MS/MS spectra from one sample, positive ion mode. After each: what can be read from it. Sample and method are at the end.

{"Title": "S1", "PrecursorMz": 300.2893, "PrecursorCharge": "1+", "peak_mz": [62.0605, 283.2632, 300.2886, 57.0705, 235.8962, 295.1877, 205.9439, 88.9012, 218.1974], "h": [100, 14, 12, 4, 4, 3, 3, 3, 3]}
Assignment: Level 3: NAE 16:0 | C18H37NO2 | [M+H]+. The spectrum gives chain length, not branching or attachment site. RT 435 s.
Fragment ions: 300.2886 C18H38NO2+ precursor; 283.2632 C18H35O2+ loss of NH3; 62.0605 C2H8NO+; 57.0705 C4H9+

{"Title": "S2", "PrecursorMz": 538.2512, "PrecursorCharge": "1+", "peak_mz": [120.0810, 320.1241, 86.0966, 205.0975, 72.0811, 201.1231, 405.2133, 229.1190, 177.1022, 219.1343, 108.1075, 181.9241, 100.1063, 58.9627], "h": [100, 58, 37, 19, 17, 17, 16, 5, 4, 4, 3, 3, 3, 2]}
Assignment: Ion C24H36N5O9+, likely [M+H]+ of C24H35N5O9; structure open. Confidence 0.99. RT 151 s.
Fragment ions: 320.1241 C15H18N3O5+; 229.1190 C10H17N2O4+; 205.0975 C11H13N2O2+; 201.1231 C9H17N2O3+; 120.0810 C8H10N+; 86.0966 C5H12N+; 72.0811 C4H10N+

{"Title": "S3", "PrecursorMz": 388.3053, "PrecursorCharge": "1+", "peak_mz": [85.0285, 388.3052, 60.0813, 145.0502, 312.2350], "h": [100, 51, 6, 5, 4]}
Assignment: Ion formula C21H42NO5+; adduct and structure open. Confidence 1.00. RT 319 s.
Fragment ions: 388.3052 C21H42NO5+ precursor; 145.0502 C6H9O4+; 85.0285 C4H5O2+; 60.0813 C3H10N+

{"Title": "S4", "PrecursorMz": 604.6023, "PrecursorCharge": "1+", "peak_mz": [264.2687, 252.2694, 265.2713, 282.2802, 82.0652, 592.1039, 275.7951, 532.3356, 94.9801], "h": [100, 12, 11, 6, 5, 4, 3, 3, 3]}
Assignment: Lipid: Cer 18:1;O2/22:0 (C40H79NO3, [M+H-H2O]+). Double-bond positions are not determined. RT 670 s.
Fragment ions: 282.2802 C18H36NO+; 264.2687 C18H34N+; 252.2694 C17H34N+; 82.0652 C5H8N+

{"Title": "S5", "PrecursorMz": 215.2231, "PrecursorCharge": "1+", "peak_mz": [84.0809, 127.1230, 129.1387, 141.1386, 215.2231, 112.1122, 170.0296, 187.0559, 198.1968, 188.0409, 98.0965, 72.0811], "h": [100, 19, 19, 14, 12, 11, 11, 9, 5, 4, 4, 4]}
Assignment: Ion C11H27N4+, likely [M+H]+ of C11H26N4; structure open. Confidence 0.97. RT 14 s.
Fragment ions: 215.2231 C11H27N4+ precursor; 198.1968 C11H24N3+ loss of NH3; 141.1386 C8H17N2+ loss of C3H10N2; 129.1387 C7H17N2+ loss of C4H10N2; 127.1230 C7H15N2+ loss of C4H12N2; 112.1122 C7H14N+; 98.0965 C6H12N+; 84.0809 C5H10N+; 72.0811 C4H10N+
Candidates for C11H26N4 [M+H]+, with the chance of each: C=NCCCNCCCCNCCCN 0.23; 1,4,8,12-tetrazacyclopentadecane, C1CNCCCNCCNCCCNC1 0.06; 1,4,7,11-tetrazacyclopentadecane, C1CCNCCNCCNCCCNC1 0.04; other 0.67

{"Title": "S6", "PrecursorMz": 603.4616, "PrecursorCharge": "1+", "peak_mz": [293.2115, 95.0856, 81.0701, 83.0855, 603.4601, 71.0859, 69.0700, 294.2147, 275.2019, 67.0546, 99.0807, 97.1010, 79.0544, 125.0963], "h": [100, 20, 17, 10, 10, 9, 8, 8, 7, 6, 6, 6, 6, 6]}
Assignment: Best formula C37H62O6 as [M+H]+; not identified further. RT 692 s.
Fragment ions: 603.4601 C37H63O6+ precursor; 293.2115 C18H29O3+; 125.0963 C8H13O+; 99.0807 C6H11O+; 97.1010 C7H13+; 95.0856 C7H11+; 83.0855 C6H11+; 81.0701 C6H9+; 79.0544 C6H7+; 71.0859 C5H11+; 69.0700 C5H9+; 67.0546 C5H7+

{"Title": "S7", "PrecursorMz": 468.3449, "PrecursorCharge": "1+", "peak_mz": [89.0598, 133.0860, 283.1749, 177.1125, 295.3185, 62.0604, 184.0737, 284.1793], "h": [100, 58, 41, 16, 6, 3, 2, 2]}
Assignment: Ion formula C23H51NO6P+; adduct and structure open. Confidence 1.00. RT 418 s.

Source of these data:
Source: Mus musculus
MS platform: Q Exactive
Preparation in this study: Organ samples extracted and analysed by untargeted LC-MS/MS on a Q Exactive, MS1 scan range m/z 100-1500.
Material: heart
Sex: female
Project: ABX 3D Mouse Plates 22-28
Repository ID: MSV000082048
